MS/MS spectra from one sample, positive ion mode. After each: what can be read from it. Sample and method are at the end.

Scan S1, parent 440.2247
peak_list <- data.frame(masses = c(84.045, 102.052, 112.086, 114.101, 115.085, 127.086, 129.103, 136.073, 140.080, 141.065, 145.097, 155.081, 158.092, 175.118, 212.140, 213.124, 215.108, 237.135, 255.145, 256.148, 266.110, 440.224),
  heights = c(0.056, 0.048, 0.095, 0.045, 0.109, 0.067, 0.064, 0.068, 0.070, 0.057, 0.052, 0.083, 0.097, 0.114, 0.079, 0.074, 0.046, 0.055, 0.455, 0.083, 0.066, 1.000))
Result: Likely formula C18H29N7O6 ([M+H]+, ion C18H30N7O6+). Class: Polypeptides. Retention 1.0 min.
Structure candidates for C18H29N7O6 [M+H]+, most likely first: N=C(N)NCCCC(NC(=O)C1CCCN1C(=O)CNC(=O)C1CCC(=O)N1)C(=O)O (in silico): 16%; other: 84%
Peaks: 127.086 C6H11N2O+; 129.103 C6H13N2O+; 145.097 C6H13N2O2+; 155.081 C7H11N2O2+; 158.092 C6H12N3O2+; 175.118 C6H15N4O2+; 213.124 C10H17N2O3+; 237.135 C11H17N4O2+; 255.145 C11H19N4O3+; 266.110 C7H16N5O6+; 440.224 C18H30N7O6+ precursor

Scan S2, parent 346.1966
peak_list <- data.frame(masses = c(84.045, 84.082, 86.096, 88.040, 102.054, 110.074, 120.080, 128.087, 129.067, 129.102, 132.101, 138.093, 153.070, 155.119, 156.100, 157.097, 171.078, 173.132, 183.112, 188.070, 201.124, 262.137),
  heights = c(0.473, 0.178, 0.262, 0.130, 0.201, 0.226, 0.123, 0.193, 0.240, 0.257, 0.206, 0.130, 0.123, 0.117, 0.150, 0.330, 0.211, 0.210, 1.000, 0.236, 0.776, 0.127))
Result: Likely formula C15H27N3O6 ([M+H]+, ion C15H28N3O6+). Retention 2.0 min.
Peaks: 84.045 C4H6NO+; 86.096 C5H12N+; 120.080 C8H10N+; 129.102 C6H13N2O+; 132.101 C6H14NO2+; 153.070 C12H9+; 157.097 C7H13N2O2+; 171.078 C10H9N3+•; 173.132 C13H17+; 183.112 C9H15N2O2+; 188.070 C11H10NO2+; 201.124 C9H17N2O3+

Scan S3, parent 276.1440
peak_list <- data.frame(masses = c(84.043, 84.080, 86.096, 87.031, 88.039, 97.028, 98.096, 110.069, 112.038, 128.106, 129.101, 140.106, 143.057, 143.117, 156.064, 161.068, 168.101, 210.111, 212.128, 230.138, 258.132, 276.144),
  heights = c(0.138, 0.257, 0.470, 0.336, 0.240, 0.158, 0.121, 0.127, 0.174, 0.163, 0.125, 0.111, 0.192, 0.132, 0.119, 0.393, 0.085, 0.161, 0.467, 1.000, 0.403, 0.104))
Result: Ion formula C12H22NO6+; adduct and structure open. Class: Carboxylic acids and derivatives. Retention 0.9 min.
Structure candidates for C12H23NO7 [M+H-H2O]+, most likely first: CC(C)CC(NC(C=O)C(O)C(O)C(O)CO)C(=O)O: 48%; CC(C)CC(NCC(=O)C(O)C(O)C(O)CO)C(=O)O: 6%; other: 46%
Peaks: 84.080 C5H10N+; 86.096 C5H12N+; 88.039 C3H6NO2+; 97.028 C5H5O2+; 98.096 C6H12N+; 112.038 C5H6NO2+; 128.106 C7H14NO+; 140.106 C8H14NO+; 168.101 C9H14NO2+; 212.128 C11H18NO3+ (loss of CH2O2 + H2O); 230.138 C11H20NO4+ (loss of CH2O2); 276.144 C12H22NO6+ precursor

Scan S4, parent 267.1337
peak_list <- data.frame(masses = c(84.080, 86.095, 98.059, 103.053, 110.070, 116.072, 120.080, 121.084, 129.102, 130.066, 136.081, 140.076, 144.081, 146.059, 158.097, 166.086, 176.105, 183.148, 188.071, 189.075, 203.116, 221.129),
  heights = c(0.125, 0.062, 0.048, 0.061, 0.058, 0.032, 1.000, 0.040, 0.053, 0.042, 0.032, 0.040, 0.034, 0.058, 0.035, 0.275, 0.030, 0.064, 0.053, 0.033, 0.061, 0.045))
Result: Likely formula C13H18N2O4 ([M+H]+, ion C13H19N2O4+). Class: Carboxylic acids and derivatives. Retention 2.0 min.
Structure candidates for C13H18N2O4 [M+H]+, most likely first: H-Thr-Phe-OH, CC(O)C(N)C(=O)NC(Cc1ccccc1)C(=O)O: 10%; other: 90%
Peaks: 84.080 C5H10N+; 98.059 C5H8NO+; 120.080 C8H10N+; 129.102 C6H13N2O+; 130.066 C9H8N+; 166.086 C9H12NO2+; 183.148 C10H19N2O+ (loss of C3O3); 188.071 C11H10NO2+ (loss of C2H9NO2); 221.129 C12H17N2O2+ (loss of CH2O2)

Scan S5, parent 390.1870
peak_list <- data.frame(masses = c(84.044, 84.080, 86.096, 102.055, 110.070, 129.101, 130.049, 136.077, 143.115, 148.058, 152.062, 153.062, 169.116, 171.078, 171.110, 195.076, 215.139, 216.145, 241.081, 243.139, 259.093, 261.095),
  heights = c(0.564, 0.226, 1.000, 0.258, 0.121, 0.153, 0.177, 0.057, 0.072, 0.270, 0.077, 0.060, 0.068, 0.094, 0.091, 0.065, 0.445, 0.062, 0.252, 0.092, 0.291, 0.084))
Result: Likely formula C16H27N3O8 ([M+H]+, ion C16H28N3O8+). Class: Polypeptides. Retention 1.2 min.
Structure candidates for C16H27N3O8 [M+H]+, most likely first: Ile-Glu-Glu, CCC(C)C(N)C(=O)NC(CCC(=O)O)C(=O)NC(CCC(=O)O)C(=O)O: 8%; Leu-Glu-Glu, CC(C)CC(N)C(=O)NC(CCC(=O)O)C(=O)NC(CCC(=O)O)C(=O)O: 6%; other: 86%
Peaks: 84.044 C4H6NO+; 84.080 C5H10N+; 86.096 C5H12N+; 102.055 C4H8NO2+; 130.049 C5H8NO3+; 195.076 C9H11N2O3+; 215.139 C10H19N2O3+; 241.081 C10H13N2O5+; 259.093 C10H15N2O6+

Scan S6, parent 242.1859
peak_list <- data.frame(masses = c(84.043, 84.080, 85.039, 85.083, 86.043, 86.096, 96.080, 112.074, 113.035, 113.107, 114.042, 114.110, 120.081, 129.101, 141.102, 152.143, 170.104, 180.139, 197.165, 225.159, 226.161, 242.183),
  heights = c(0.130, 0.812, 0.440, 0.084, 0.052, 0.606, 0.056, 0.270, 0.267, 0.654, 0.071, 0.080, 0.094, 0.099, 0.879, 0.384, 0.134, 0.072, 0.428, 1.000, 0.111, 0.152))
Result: Likely formula C12H23N3O2 ([M+H]+, ion C12H24N3O2+). Class: Carboxylic acids and derivatives. Retention 1.3 min.
Structure candidates for C12H23N3O2 [M+H]+, most likely first: 3-(4-aminobutyl)-6-(2-methylpropyl)piperazine-2,5-dione, CC(C)CC1NC(=O)C(CCCCN)NC1=O: 27%; 3-(4-aminobutyl)-6-[(2S)-butan-2-yl]piperazine-2,5-dione, CCC(C)C1NC(=O)C(CCCCN)NC1=O (in silico): 8%; other: 65%
Peaks: 84.080 C5H10N+; 85.039 C3H5N2O+; 86.096 C5H12N+; 96.080 C6H10N+; 113.035 C4H5N2O2+; 113.107 C6H13N2+; 120.081 C8H10N+; 141.102 C7H13N2O+; 152.143 C10H18N+ (loss of C2H6N2O2); 180.139 C11H18NO+ (loss of CH6N2O); 197.165 C11H21N2O+ (loss of CH3NO); 225.159 C12H21N2O2+ (loss of NH3)

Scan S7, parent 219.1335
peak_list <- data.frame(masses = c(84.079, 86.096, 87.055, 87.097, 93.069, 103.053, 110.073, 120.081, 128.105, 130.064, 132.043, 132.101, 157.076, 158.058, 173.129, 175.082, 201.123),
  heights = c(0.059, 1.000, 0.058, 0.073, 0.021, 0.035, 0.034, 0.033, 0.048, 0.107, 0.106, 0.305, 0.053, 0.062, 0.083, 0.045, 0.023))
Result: Likely formula C9H18N2O4 ([M+H]+, ion C9H19N2O4+). Class: Carboxylic acids and derivatives. Retention 1.2 min.
Structure candidates for C9H18N2O4 [M+H]+, most likely first: Serylleucine, CC(C)CC(NC(=O)C(N)CO)C(=O)O: 30%; Ser-Ile, CCC(C)C(NC(=O)C(N)CO)C(=O)O: 6%; other: 64%
Peaks: 86.096 C5H12N+; 87.055 C3H7N2O+; 132.101 C6H14NO2+ (loss of C3H5NO2); 173.129 C8H17N2O2+ (loss of CH2O2)

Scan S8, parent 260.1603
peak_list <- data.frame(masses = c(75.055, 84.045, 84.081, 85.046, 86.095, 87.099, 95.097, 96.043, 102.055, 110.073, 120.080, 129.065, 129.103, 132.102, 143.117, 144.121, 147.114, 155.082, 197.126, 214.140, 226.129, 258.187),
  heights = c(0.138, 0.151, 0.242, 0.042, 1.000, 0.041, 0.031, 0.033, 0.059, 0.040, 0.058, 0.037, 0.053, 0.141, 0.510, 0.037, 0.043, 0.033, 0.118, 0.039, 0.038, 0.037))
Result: Likely formula C11H21N3O4 ([M+H]+, ion C11H22N3O4+). Class: Carboxylic acids and derivatives. Retention 1.2 min.
Structure candidates for C11H21N3O4 [M+H]+, most likely first: Gly-Ile-Ala, CCC(C)C(NC(=O)CN)C(=O)NC(C)C(=O)O: 9%; Gly-Ala-Ile, CCC(C)C(NC(=O)C(C)NC(=O)CN)C(=O)O: 6%; Ala-Gly-Ile, CCC(C)C(NC(=O)CNC(=O)C(C)N)C(=O)O: 4%; Gly-Leu-Ala, CC(C)CC(NC(=O)CN)C(=O)NC(C)C(=O)O: 3%; other: 78%
Peaks: 75.055 C2H7N2O+; 84.045 C4H6NO+; 84.081 C5H10N+; 86.095 C5H12N+; 102.055 C4H8NO2+; 120.080 C8H10N+; 129.103 C6H13N2O+; 132.102 C6H14NO2+; 143.117 C7H15N2O+; 147.114 C6H15N2O2+

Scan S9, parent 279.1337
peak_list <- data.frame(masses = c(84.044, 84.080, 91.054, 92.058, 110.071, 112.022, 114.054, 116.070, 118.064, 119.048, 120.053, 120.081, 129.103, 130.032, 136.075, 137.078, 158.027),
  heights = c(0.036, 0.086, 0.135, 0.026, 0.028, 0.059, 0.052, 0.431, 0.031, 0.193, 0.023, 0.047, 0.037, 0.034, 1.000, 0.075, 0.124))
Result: tyrosyl-proline, NC(Cc1ccc(O)cc1)C(=O)N1CCCC1C(=O)O or a close isomer (C14H18N2O4, [M+H]+). Class: Carboxylic acids and derivatives. Retention 1.6 min.
Structure candidates for C14H18N2O4 [M+H]+, most likely first: tyrosyl-proline, NC(Cc1ccc(O)cc1)C(=O)N1CCCC1C(=O)O: 95%; other: 5%
Peaks: 84.080 C5H10N+; 91.054 C7H7+; 114.054 C5H8NO2+; 120.081 C8H10N+; 136.075 C8H10NO+

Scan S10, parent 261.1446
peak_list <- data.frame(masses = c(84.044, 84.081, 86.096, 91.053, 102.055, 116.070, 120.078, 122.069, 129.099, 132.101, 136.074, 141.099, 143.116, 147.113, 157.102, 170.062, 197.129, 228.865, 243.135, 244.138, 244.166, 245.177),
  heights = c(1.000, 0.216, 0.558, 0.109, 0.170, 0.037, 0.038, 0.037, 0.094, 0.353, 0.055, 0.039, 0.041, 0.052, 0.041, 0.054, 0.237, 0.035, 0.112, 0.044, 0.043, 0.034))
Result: Likely formula C11H20N2O5 ([M+H]+, ion C11H21N2O5+). Class: Carboxylic acids and derivatives. Retention 1.4 min.
Structure candidates for C11H20N2O5 [M+H]+, most likely first: Glu-Leu, CC(C)CC(NC(=O)C(N)CCC(=O)O)C(=O)O: 50%; glutamylisoleucine, CCC(C)C(NC(=O)C(N)CCC(=O)O)C(=O)O: 4%; other: 46%
Peaks: 84.044 C4H6NO+; 84.081 C5H10N+; 86.096 C5H12N+; 91.053 C7H7+; 102.055 C4H8NO2+; 147.113 C6H15N2O2+; 197.129 C10H17N2O2+ (loss of CH2O2 + H2O); 243.135 C11H19N2O4+ (loss of H2O)

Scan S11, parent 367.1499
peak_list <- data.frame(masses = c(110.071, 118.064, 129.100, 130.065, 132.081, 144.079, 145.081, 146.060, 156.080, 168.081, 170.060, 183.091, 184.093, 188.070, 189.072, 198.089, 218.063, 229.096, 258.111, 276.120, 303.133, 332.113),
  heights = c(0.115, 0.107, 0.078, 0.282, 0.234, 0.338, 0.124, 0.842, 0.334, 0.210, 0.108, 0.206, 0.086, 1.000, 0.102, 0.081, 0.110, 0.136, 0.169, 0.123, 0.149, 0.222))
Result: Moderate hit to 1-beta-D-Glucopyranosyl-L-tryptophan, NC(Cc1cn(C2OC(CO)C(O)C(O)C2O)c2ccccc12)C(=O)O; C17H22N2O7 as [M+H]+. The formula is firmer than the structure. (Nucleosides, nucleotides, and analogues > Nucleoside and nucleotide analogues). Retention 1.9 min.
Peaks: 118.064 C8H8N+; 130.065 C9H8N+; 132.081 C9H10N+; 146.060 C9H8NO+; 156.080 C11H10N+; 168.081 C12H10N+; 170.060 C11H8NO+; 183.091 C12H11N2+; 188.070 C11H10NO2+; 229.096 C13H13N2O2+; 258.111 C12H18O6+•; 303.133 C16H19N2O4+ (loss of CH2O2 + H2O); 332.113 C17H18NO6+ (loss of H2O + NH3)

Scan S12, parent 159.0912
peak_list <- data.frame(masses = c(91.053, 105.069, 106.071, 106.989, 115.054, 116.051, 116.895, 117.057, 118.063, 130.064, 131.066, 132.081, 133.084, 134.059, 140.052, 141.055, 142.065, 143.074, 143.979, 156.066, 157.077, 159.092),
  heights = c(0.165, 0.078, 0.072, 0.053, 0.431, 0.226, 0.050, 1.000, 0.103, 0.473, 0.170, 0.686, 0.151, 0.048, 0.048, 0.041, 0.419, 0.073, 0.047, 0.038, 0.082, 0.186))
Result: Likely formula C10H10N2 ([M+H]+, ion C10H11N2+). Class: Indoles and derivatives. Retention 1.9 min.
Structure candidates for C10H10N2 [M+H]+, most likely first: 1,2,3,4-tetrahydropyrrolo[2,3-b]indole, c1ccc2c3c([nH]c2c1)NCC3: 39%; 3-(aziridin-2-yl)-1H-indole, c1ccc2c(C3CN3)c[nH]c2c1: 10%; 2-(1H-indol-3-yl)ethanimine, N=CCc1c[nH]c2ccccc12: 6%; other: 45%
Peaks: 91.053 C7H7+ (loss of C3H4N2); 115.054 C9H7+ (loss of CH4N2); 117.057 C8H7N+•; 132.081 C9H10N+ (loss of HCN); 142.065 C10H8N+ (loss of NH3); 159.092 C10H11N2+ precursor

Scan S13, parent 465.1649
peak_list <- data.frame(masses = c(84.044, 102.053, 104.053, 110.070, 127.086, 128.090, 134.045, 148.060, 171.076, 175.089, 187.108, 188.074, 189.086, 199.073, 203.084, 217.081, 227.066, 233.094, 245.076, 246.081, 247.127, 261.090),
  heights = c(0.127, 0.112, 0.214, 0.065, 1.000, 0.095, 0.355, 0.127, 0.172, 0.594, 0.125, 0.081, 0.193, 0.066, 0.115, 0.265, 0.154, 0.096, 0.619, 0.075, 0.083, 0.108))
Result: Likely formula C17H28N4O9S ([M+H]+, ion C17H29N4O9S+). Class: Polypeptides. Retention 1.0 min.
Structure candidates for C17H28N4O9S [M+H]+, most likely first: CSCCC(NC(=O)C(C)N)C(=O)NC(CCC(=O)O)C(=O)NC(CC(=O)O)C(=O)O (in silico): 22%; other: 78%
Peaks: 84.044 C4H6NO+; 104.053 C4H10NS+; 127.086 C6H11N2O+; 134.045 C4H8NO4+; 148.060 C5H10NO4+; 171.076 C7H11N2O3+; 175.089 C7H15N2OS+; 187.108 C8H15N2O3+; 188.074 C8H14NO2S+; 203.084 C8H15N2O2S+; 217.081 C8H13N2O5+; 227.066 C9H11N2O5+; 245.076 C9H13N2O6+; 261.090 C10H17N2O4S+

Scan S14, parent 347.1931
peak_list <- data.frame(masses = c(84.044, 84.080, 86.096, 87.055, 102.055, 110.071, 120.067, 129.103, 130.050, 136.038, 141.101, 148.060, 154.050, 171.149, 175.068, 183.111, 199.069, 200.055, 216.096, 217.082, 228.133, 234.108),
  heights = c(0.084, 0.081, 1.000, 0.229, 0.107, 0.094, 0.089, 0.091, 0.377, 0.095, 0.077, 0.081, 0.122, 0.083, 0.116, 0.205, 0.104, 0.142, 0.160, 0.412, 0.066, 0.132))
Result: Likely formula C14H26N4O6 ([M+H]+, ion C14H27N4O6+). Class: Polypeptides. Retention 1.1 min.
Structure candidates for C14H26N4O6 [M+H]+, most likely first: Ile-Asn-Thr, CCC(C)C(N)C(=O)NC(CC(N)=O)C(=O)NC(C(=O)O)C(C)O: 11%; Leu-Asn-Thr, CC(C)CC(N)C(=O)NC(CC(N)=O)C(=O)NC(C(=O)O)C(C)O: 9%; other: 80%
Peaks: 84.044 C4H6NO+; 84.080 C5H10N+; 86.096 C5H12N+; 87.055 C3H7N2O+; 102.055 C4H8NO2+; 110.071 C5H8N3+; 129.103 C6H13N2O+; 130.050 C5H8NO3+; 141.101 C7H13N2O+; 148.060 C5H10NO4+; 154.050 C7H8NO3+; 171.149 C9H19N2O+; 200.055 C8H10NO5+; 217.082 C8H13N2O5+; 228.133 C10H18N3O3+; 234.108 C8H16N3O5+

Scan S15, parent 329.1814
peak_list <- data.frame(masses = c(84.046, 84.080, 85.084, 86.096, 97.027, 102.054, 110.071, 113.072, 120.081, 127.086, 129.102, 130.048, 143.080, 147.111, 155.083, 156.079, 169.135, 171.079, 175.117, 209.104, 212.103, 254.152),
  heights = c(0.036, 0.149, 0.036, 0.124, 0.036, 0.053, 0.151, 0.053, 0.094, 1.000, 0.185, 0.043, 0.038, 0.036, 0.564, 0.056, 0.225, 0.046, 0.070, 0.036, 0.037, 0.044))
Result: Likely formula C14H24N4O5 ([M+H]+, ion C14H25N4O5+). Class: Polypeptides. Retention 1.1 min.
Structure candidates for C14H24N4O5 [M+H]+, most likely first: CC(C)C(NC(=O)C1CCCN1C(=O)CN)C(=O)NCC(=O)O (in silico): 13%; other: 87%
Peaks: 84.080 C5H10N+; 86.096 C5H12N+; 102.054 C4H8NO2+; 110.071 C5H8N3+; 113.072 C5H9N2O+; 120.081 C8H10N+; 127.086 C6H11N2O+; 129.102 C6H13N2O+

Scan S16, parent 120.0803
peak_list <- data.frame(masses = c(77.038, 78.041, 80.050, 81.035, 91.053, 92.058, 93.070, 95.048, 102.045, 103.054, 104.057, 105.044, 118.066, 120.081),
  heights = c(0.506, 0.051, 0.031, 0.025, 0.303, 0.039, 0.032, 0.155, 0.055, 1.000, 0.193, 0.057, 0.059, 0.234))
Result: Ion formula C8H10N+; adduct and structure open. May be an in-source fragment. Retention 1.1 min.
Peaks: 77.038 C6H5+ (loss of C2H5N); 91.053 C7H7+ (loss of CH3N); 103.054 C8H7+ (loss of NH3); 120.081 C8H10N+ precursor

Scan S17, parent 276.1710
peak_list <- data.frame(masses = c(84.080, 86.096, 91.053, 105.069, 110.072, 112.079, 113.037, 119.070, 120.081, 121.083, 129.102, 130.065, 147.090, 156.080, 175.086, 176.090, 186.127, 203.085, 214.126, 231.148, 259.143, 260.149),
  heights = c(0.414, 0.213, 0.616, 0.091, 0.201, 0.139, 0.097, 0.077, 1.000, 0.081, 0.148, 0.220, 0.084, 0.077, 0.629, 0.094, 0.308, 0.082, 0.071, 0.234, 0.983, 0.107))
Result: Ion formula C15H22N3O2+; adduct and structure open. Class: Carboxylic acids and derivatives. Retention 1.4 min.
Structure candidates for C15H21N3O2 [M+H]+, most likely first: 3-(4-aminobutyl)-6-benzylpiperazine-2,5-dione, NCCCCC1NC(=O)C(Cc2ccccc2)NC1=O: 41%; other: 59%
Peaks: 84.080 C5H10N+; 86.096 C5H12N+; 91.053 C7H7+; 105.069 C8H9+; 110.072 C5H8N3+; 120.081 C8H10N+; 129.102 C6H13N2O+; 130.065 C9H8N+; 156.080 C11H10N+; 175.086 C10H11N2O+; 186.127 C13H16N+ (loss of C2H6N2O2); 231.148 C14H19N2O+ (loss of CH3NO); 259.143 C15H19N2O2+ (loss of NH3)

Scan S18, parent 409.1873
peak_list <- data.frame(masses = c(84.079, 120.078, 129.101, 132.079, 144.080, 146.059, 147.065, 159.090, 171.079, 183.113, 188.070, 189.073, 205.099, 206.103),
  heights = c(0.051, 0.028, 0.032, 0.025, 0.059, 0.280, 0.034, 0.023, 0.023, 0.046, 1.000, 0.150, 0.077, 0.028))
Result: Ion formula C22H25N4O4+; adduct and structure open. Class: Indoles and derivatives. Retention 2.0 min.
Structure candidates for C11H12N2O2 [2M+H]+, most likely first: Tryptophan, NC(Cc1c[nH]c2ccccc12)C(=O)O: 30%; other: 70%
Peaks: 144.080 C10H10N+; 146.059 C9H8NO+; 183.113 C9H15N2O2+; 188.070 C11H10NO2+

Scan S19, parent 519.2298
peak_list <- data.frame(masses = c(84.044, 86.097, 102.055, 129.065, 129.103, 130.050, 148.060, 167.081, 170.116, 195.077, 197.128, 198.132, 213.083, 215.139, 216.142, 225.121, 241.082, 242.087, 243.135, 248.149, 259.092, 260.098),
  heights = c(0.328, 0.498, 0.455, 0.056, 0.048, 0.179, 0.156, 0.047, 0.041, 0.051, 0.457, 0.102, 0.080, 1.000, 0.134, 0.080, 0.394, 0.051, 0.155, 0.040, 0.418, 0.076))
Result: Likely formula C21H34N4O11 ([M+H]+, ion C21H35N4O11+). Class: Polypeptides. Retention 1.7 min.
Structure candidates for C21H34N4O11 [M+H]+, most likely first: CC(C)CC(NC(=O)C(N)CCC(=O)O)C(=O)NC(CCC(=O)O)C(=O)NC(CCC(=O)O)C(=O)O (in silico): 15%; other: 85%
Peaks: 84.044 C4H6NO+; 86.097 C5H12N+; 102.055 C4H8NO2+; 129.065 C5H9N2O2+; 129.103 C6H13N2O+; 130.050 C5H8NO3+; 148.060 C5H10NO4+; 167.081 C8H11N2O2+; 195.077 C9H11N2O3+; 197.128 C10H17N2O2+; 213.083 C4H13N4O6+; 215.139 C10H19N2O3+; 241.082 C10H13N2O5+; 243.135 C11H19N2O4+; 248.149 C11H22NO5+; 259.092 C10H15N2O6+

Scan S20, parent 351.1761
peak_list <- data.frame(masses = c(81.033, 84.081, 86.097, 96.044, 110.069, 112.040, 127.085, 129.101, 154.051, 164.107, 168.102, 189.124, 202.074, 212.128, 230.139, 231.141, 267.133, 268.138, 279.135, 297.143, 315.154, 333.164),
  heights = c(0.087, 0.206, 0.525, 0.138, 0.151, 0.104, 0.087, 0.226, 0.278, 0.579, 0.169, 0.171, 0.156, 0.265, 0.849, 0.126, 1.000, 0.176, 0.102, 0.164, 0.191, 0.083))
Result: Likely formula C14H26N2O8 ([M+H]+, ion C14H27N2O8+). Class: Carboxylic acids and derivatives. Retention 1.0 min.
Structure candidates for C14H26N2O8 [M+H]+, most likely first: CC(C)CC(NCC(=O)C(O)C(O)C(O)CO)C(=O)NCC(=O)O (in silico): 10%; CCC(C)C(NCC(=O)C(O)C(O)C(O)CO)C(=O)NCC(=O)O (in silico): 4%; other: 86%
Peaks: 81.033 C5H5O+; 84.081 C5H10N+; 86.097 C5H12N+; 96.044 C5H6NO+; 112.040 C5H6NO2+; 154.051 C7H8NO3+; 164.107 C10H14NO+; 168.102 C9H14NO2+; 189.124 C8H17N2O3+; 202.074 C11H10N2O2+•; 212.128 C11H18NO3+; 230.139 C11H20NO4+; 267.133 C13H19N2O4+ (loss of CH8O4); 279.135 C14H19N2O4+ (loss of H8O4); 297.143 C14H21N2O5+ (loss of 3 H2O); 315.154 C14H23N2O6+ (loss of 2 H2O); 333.164 C14H25N2O7+ (loss of H2O)

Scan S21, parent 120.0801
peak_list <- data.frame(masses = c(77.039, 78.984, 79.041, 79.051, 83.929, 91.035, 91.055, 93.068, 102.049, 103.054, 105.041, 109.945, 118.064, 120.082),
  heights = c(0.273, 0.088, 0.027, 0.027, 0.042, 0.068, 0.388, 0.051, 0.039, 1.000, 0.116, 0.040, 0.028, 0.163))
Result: Ion formula C8H10N+; adduct and structure open. May be an in-source fragment. Retention 1.8 min.
Peaks: 77.039 C6H5+ (loss of C2H5N); 91.055 C7H7+ (loss of CH3N); 103.054 C8H7+ (loss of NH3); 120.082 C8H10N+ precursor

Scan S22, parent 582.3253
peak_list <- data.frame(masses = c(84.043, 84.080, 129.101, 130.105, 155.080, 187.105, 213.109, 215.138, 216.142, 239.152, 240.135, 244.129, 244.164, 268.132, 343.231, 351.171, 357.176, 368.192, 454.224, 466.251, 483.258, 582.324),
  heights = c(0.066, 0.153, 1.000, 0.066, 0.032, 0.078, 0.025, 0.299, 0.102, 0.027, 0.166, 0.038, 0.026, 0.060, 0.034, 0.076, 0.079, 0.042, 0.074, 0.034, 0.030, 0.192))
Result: Likely formula C26H43N7O8 ([M+H]+, ion C26H44N7O8+). Class: Polypeptides. Retention 1.8 min.
Peaks: 84.080 C5H10N+; 129.101 C6H13N2O+; 215.138 C10H19N2O3+; 240.135 C11H18N3O3+; 357.176 C15H25N4O6+; 368.192 C16H26N5O5+; 582.324 C26H44N7O8+ precursor

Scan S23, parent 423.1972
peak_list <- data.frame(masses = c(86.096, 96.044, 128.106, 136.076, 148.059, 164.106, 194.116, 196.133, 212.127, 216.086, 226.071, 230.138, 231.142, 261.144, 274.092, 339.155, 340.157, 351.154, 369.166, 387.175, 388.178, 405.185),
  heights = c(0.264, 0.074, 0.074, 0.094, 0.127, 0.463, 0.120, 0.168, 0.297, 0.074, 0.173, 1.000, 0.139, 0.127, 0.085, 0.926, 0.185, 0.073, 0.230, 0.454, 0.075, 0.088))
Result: Likely formula C17H30N2O10 ([M+H]+, ion C17H31N2O10+). Class: Carboxylic acids and derivatives. Retention 1.0 min.
Structure candidates for C17H30N2O10 [M+H]+, most likely first: N-Fructosyl isoleucylglutamate, CCC(C)C(NCC1(O)OCC(O)C(O)C1O)C(=O)NC(CCC(=O)O)C(=O)O: 14%; CC(C)CC(NCC(=O)C(O)C(O)C(O)CO)C(=O)NC(CCC(=O)O)C(=O)O (in silico): 10%; other: 76%
Peaks: 86.096 C5H12N+; 96.044 C5H6NO+; 128.106 C7H14NO+; 136.076 C8H10NO+; 164.106 C10H14NO+; 194.116 C11H16NO2+; 196.133 C11H18NO2+; 216.086 C9H14NO5+; 226.071 C10H12NO5+; 230.138 C11H20NO4+; 261.144 C11H21N2O5+; 274.092 C11H16NO7+; 339.155 C16H23N2O6+ (loss of CH8O4); 351.154 C17H23N2O6+ (loss of H8O4); 369.166 C17H25N2O7+ (loss of 3 H2O); 387.175 C17H27N2O8+ (loss of 2 H2O); 405.185 C17H29N2O9+ (loss of H2O)

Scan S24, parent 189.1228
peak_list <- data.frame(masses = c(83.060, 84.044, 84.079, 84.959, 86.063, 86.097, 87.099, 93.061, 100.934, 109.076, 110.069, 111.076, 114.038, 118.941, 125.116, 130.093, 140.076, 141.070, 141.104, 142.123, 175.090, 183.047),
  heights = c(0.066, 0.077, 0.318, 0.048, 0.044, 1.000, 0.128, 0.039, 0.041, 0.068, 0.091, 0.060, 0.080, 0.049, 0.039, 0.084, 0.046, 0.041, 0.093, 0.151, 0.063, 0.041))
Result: Likely formula C8H16N2O3 ([M+H]+, ion C8H17N2O3+). Class: Carboxylic acids and derivatives. Retention 1.0 min.
Structure candidates for C8H16N2O3 [M+H]+, most likely first: CCCNC(C)C(=O)NCC(=O)O (in silico): 9%; 2-[2-(propan-2-ylamino)propanoylamino]acetic acid, CC(C)NC(C)C(=O)NCC(=O)O: 3%; other: 88%
Peaks: 83.060 C4H7N2+; 84.044 C4H6NO+; 86.097 C5H12N+; 109.076 C6H9N2+ (loss of C2H8O3)

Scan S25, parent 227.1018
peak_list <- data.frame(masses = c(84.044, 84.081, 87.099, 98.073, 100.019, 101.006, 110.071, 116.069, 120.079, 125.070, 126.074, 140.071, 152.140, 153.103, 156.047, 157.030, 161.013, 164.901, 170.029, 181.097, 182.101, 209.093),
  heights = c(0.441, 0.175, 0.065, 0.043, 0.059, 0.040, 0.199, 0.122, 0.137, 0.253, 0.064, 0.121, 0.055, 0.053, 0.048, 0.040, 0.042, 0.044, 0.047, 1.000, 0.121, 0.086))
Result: Likely formula C10H14N2O4 ([M+H]+, ion C10H15N2O4+). Class: Carboxylic acids and derivatives. Retention 1.4 min.
Structure candidates for C10H14N2O4 [M+H]+, most likely first: Cyclo(Pro-Glu), O=C(O)CCC1NC(=O)C2CCCN2C1=O: 29%; PyroGlu-Pro, O=C1CCC(C(=O)N2CCCC2C(=O)O)N1: 5%; other: 66%
Peaks: 84.044 C4H6NO+; 84.081 C5H10N+; 125.070 C6H9N2O+; 140.071 C7H10NO2+ (loss of C3H5NO2); 153.103 C8H13N2O+ (loss of C2H2O3); 181.097 C9H13N2O2+ (loss of CH2O2); 209.093 C10H13N2O3+ (loss of H2O)

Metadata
MS platform: maXis
Extract: methanol
Method: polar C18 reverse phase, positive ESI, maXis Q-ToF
Strain: Collinsella sp. 4_8_47FAA
Time: 72 h anaerobic incubation
Medium: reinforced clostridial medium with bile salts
Run type: medium control
Data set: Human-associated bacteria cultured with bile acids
